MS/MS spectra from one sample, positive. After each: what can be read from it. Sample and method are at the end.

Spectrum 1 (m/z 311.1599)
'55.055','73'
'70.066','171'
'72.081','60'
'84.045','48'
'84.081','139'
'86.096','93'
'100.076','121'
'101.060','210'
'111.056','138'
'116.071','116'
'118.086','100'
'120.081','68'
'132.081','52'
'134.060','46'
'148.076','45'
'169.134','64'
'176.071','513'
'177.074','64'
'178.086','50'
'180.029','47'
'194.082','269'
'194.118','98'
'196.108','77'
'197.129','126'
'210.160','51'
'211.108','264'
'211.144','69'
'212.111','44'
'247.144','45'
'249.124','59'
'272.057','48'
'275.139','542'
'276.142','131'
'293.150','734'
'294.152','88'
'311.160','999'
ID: Fragment formulas: 293.150 C15H21N2O4+, 275.139 C15H19N2O3+, 176.071 C10H10NO2+. Best ion formula, uncertain: C15H23N2O5+. Retention 1.3 min.

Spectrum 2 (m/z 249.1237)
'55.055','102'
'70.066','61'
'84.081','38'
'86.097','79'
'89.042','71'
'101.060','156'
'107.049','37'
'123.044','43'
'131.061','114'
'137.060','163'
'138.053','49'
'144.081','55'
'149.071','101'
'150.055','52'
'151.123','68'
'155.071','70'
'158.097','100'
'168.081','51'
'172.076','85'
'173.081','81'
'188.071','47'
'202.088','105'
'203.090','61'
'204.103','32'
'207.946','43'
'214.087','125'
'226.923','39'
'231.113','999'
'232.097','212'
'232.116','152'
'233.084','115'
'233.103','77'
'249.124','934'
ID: Composition C13H17N2O3+; not identified further. Retention 1.3 min.

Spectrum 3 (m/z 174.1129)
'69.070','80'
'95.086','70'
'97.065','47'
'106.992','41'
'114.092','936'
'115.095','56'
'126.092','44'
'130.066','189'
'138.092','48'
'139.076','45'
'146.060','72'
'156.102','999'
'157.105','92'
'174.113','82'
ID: Fragment formulas: 156.102 C8H14NO2+, 114.092 C6H12NO+, 95.086 C7H11+, 69.070 C5H9+. C8H16NO3+; most likely C8H15NO3 as [M+H]+. No structure assigned. Retention 1.4 min.

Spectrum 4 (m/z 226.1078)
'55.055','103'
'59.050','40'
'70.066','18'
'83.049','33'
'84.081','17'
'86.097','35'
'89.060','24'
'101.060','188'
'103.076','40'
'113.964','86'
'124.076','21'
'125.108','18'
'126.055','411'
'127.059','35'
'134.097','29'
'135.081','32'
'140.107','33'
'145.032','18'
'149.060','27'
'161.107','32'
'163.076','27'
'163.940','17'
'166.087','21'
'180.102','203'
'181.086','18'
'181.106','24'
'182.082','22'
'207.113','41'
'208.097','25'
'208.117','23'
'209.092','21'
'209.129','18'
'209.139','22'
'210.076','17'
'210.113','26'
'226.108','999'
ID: C11H16NO4+; most likely C11H15NO4 as [M+H]+. No structure assigned. Retention 1.4 min.
Structure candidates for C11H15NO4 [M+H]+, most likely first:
5-(3-hydroxy-2-methyl-4-oxo-1-pyridinyl)pentanoic acid, Cc1c(O)c(=O)ccn1CCCCC(=O)O 16%
something else 84%

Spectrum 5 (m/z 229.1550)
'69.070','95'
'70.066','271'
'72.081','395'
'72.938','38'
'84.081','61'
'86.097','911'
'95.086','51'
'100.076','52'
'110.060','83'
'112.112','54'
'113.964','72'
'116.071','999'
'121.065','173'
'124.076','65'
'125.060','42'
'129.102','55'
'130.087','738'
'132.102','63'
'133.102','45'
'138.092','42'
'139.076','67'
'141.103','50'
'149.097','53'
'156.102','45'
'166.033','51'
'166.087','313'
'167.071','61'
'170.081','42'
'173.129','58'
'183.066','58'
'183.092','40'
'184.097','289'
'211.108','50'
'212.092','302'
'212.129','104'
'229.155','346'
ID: Composition C11H21N2O3+; not identified further. Likely class: Carboxylic acids and derivatives. Retention 1.4 min.

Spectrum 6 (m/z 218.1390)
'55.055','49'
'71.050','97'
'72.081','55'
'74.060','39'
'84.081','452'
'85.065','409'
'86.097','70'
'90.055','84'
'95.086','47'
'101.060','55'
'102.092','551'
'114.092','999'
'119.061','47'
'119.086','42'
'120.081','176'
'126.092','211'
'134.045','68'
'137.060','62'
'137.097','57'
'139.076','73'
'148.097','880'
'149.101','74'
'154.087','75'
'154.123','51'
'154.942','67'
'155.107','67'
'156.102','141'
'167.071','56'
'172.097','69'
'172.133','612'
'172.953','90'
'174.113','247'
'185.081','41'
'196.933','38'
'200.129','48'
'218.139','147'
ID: Composition C10H20NO4+; not identified further. Likely class: Carboxylic acids and derivatives. Retention 1.4 min.

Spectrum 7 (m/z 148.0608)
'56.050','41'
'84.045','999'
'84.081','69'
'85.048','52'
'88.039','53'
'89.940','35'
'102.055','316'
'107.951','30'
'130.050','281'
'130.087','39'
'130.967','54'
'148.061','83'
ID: glutamic acid, C5H9NO4, [M+H]+, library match (level 2). SMILES O=C(O)C(N)CCC(=O)O. Retention 1.5 min.

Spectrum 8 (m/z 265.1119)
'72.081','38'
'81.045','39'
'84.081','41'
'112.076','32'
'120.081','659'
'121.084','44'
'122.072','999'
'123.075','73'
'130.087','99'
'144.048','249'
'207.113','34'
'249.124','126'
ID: Assigned ions: 122.072 C6H8N3+, 120.081 C8H10N+. Composition C12H17N4OS+; not identified further. Retention 1.6 min.

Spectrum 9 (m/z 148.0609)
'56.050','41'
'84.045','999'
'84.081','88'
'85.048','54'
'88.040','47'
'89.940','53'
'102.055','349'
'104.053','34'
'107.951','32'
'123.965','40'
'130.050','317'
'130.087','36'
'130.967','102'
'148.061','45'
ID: Best structure, with high confidence: glutamic acid, NC(CCC(=O)O)C(=O)O (C5H9NO4, [M+H]+). Likely class: Carboxylic acids and derivatives. Retention 1.7 min.
Structure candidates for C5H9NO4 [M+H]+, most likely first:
glutamic acid, NC(CCC(=O)O)C(=O)O 92%
something else 8%

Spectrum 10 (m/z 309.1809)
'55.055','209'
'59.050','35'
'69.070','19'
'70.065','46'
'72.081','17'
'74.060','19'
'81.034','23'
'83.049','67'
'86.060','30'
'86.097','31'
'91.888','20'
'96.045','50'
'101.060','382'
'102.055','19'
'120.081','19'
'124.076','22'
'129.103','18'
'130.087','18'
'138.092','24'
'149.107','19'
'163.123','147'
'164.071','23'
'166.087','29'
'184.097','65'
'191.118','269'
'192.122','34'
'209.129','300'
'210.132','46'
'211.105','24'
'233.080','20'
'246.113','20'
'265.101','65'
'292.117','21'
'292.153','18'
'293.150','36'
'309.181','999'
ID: Composition C16H25N2O4+; not identified further. Retention 1.7 min.

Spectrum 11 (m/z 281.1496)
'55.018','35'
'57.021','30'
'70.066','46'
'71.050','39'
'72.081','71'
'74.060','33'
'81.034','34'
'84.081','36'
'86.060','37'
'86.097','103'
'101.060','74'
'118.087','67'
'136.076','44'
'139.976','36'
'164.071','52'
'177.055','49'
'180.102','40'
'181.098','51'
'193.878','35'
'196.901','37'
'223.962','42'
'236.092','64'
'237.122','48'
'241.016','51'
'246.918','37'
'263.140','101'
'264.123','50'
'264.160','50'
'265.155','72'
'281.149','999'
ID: Best ion formula, uncertain: C14H21N2O4+. Retention 1.8 min.

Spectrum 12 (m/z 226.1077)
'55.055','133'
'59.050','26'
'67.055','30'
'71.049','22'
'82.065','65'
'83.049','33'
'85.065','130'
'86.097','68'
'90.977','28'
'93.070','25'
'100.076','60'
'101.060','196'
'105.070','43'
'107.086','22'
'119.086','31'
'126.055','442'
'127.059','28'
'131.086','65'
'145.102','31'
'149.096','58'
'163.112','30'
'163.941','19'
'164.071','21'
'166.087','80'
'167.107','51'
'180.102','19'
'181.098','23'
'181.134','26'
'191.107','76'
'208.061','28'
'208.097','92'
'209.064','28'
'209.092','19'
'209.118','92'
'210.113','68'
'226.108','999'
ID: Fragment formulas: 126.055 C6H8NO2+, 101.060 C5H9O2+, 85.065 C5H9O+, 55.055 C4H7+. Composition C11H16NO4+; not identified further. Retention 1.8 min.

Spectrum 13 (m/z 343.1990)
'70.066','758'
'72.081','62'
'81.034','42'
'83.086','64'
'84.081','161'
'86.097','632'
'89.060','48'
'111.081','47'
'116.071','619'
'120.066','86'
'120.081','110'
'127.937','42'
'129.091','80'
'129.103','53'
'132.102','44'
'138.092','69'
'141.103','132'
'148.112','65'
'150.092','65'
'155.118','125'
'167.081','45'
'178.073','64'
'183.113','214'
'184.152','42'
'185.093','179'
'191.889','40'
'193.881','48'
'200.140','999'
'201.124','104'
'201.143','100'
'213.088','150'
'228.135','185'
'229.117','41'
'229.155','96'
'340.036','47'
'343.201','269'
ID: Fragments: 200.140 C9H18N3O2+, 86.097 C5H12N+, 70.066 C4H8N+. C15H27N4O5+; most likely C15H26N4O5 as [M+H]+. No structure assigned. Likely class: Carboxylic acids and derivatives. Retention 1.8 min.
Structure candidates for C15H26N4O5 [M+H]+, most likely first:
Asn-Ile-Pro, CCC(C)C(NC(=O)C(N)CC(N)=O)C(=O)N1CCCC1C(=O)O 6%
Asn-Leu-Pro, CC(C)CC(NC(=O)C(N)CC(N)=O)C(=O)N1CCCC1C(=O)O 6%
something else 88%

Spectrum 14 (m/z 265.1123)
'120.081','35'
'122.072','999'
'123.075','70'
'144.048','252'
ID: Fragments: 144.048 C6H10NOS+, 122.072 C6H8N3+. Composition C12H17N4OS+; not identified further. Retention 1.8 min.

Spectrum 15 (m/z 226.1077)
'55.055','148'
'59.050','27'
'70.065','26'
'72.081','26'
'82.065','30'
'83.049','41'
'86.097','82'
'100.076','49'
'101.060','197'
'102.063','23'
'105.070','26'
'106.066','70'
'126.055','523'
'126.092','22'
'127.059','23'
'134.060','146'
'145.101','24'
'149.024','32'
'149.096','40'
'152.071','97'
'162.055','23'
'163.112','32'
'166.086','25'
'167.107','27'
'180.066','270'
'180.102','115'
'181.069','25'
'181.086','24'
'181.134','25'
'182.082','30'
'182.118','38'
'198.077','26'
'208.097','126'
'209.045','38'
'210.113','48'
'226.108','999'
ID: Fragments: 180.066 C9H10NO3+, 126.055 C6H8NO2+, 101.060 C5H9O2+, 55.055 C4H7+. Composition C11H16NO4+; not identified further. Retention 1.9 min.

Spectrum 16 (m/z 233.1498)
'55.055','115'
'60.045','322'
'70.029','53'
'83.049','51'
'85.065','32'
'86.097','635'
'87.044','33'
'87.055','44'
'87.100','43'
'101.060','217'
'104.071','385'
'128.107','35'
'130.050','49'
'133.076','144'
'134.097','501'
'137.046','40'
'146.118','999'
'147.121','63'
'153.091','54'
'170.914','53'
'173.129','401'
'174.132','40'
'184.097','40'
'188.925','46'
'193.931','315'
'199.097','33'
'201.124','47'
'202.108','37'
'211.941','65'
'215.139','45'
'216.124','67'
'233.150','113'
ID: Composition C10H21N2O4+; not identified further. Likely class: Carboxylic acids and derivatives. Retention 2.0 min.

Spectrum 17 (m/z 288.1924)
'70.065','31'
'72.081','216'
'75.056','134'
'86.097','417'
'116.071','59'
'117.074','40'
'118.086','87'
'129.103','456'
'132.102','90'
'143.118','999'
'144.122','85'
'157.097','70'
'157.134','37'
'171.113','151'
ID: C13H26N3O4+; most likely C13H25N3O4 as [M+H]+. No structure assigned. Retention 2.0 min.
Structure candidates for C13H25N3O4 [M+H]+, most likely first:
Gly-Ile-Val, CCC(C)C(NC(=O)CN)C(=O)NC(C(=O)O)C(C)C 23%
Gly-Leu-Val, CC(C)CC(NC(=O)CN)C(=O)NC(C(=O)O)C(C)C 7%
something else 70%

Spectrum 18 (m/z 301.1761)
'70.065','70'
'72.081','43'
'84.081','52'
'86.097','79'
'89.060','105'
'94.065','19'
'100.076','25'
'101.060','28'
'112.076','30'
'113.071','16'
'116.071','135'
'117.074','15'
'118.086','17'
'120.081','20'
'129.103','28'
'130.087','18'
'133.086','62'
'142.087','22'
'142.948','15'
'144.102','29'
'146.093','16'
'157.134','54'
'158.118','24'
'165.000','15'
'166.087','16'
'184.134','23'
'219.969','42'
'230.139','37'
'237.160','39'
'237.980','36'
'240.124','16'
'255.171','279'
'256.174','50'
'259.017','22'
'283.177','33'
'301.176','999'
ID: Fragments: 255.171 C13H23N2O3+, 116.071 C5H10NO2+, 89.060 C4H9O2+, 86.097 C5H12N+. C14H25N2O5+; most likely C14H24N2O5 as [M+H]+. No structure assigned. Likely class: Carboxylic acids and derivatives. Retention 2.0 min.

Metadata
Source: Homo sapiens
Acquired on: Q Exactive
Preparation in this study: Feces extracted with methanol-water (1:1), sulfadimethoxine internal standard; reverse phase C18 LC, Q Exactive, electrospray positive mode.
This injection: treatment: vegan diet; method: Q Exactive, C18 reverse phase, positive mode; extract: methanol-water (1:1); material: feces; material form: lyophilized
Data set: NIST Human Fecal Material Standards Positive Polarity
